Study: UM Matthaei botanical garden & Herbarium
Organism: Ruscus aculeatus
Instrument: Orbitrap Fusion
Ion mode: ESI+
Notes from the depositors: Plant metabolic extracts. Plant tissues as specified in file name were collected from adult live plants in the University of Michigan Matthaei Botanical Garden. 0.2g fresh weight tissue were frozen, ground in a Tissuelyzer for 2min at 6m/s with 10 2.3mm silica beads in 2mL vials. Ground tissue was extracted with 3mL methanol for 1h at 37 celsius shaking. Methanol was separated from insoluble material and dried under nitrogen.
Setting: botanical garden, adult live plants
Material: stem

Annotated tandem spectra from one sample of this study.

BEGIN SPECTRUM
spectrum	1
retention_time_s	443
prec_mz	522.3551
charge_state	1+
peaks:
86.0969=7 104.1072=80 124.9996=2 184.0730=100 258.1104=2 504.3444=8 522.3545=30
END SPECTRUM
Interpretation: [M+H]+ of LPC 18:1, C26H52NO7P (rule-based lipid annotation). The chain is known only by its carbons and double bonds.
Peak formulas, by exact mass: 86.0969 C5H12N+ | 104.1072 C5H14NO+ | 184.0730 C5H15NO4P+ | 504.3444 C26H51NO6P+ loss of H2O | 522.3545 precursor

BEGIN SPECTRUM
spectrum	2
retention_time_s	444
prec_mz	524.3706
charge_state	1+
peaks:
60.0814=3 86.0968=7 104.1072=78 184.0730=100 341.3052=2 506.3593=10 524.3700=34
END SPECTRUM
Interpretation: LPC 18:0, C26H54NO7P, [M+H]+; lysophosphatidylcholine by its class-specific fragments.
Peak formulas, by exact mass: 86.0968 C5H12N+ | 104.1072 C5H14NO+ | 184.0730 C5H15NO4P+ | 506.3593 C26H53NO6P+ loss of H2O | 524.3700 precursor

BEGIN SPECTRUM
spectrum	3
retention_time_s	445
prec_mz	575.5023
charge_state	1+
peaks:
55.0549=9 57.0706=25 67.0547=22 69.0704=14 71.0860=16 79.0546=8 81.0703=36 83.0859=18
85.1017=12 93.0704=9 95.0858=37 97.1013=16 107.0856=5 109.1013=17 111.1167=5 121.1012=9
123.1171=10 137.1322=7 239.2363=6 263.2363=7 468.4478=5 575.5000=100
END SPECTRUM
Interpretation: Likely formula C37H68O5 ([M+H-H2O]+, ion C37H67O4+). Likely class: Glycerolipids. (p = 0.93).
Peak formulas, by exact mass: 55.0549 C4H7+ | 57.0706 C4H9+ | 67.0547 C5H7+ | 69.0704 C5H9+ | 71.0860 C5H11+ | 79.0546 C6H7+ | 81.0703 C6H9+ | 83.0859 C6H11+ | 85.1017 C6H13+ | 93.0704 C7H9+ | 95.0858 C7H11+ | 97.1013 C7H13+ | 107.0856 C8H11+ | 109.1013 C8H13+ | 111.1167 C8H15+ | 121.1012 C9H13+ | 123.1171 C9H15+ | 137.1322 C10H17+ | 239.2363 C16H31O+ | 263.2363 C18H31O+ | 575.5000 precursor

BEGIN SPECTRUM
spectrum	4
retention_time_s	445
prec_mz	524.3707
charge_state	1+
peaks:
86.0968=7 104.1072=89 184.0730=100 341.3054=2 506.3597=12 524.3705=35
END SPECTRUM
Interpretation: lysophosphatidylcholine; LPC 18:0; C26H54NO7P; [M+H]+. The spectrum gives chain length, not branching or attachment site.
Peak formulas, by exact mass: 86.0968 C5H12N+ | 104.1072 C5H14NO+ | 184.0730 C5H15NO4P+ | 506.3597 C26H53NO6P+ loss of H2O | 524.3705 precursor

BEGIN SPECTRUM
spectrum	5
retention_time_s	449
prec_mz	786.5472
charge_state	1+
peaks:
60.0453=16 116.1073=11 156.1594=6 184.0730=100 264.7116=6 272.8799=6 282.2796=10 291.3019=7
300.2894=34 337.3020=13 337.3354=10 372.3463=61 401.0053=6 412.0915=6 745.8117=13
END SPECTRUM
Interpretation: No annotation.
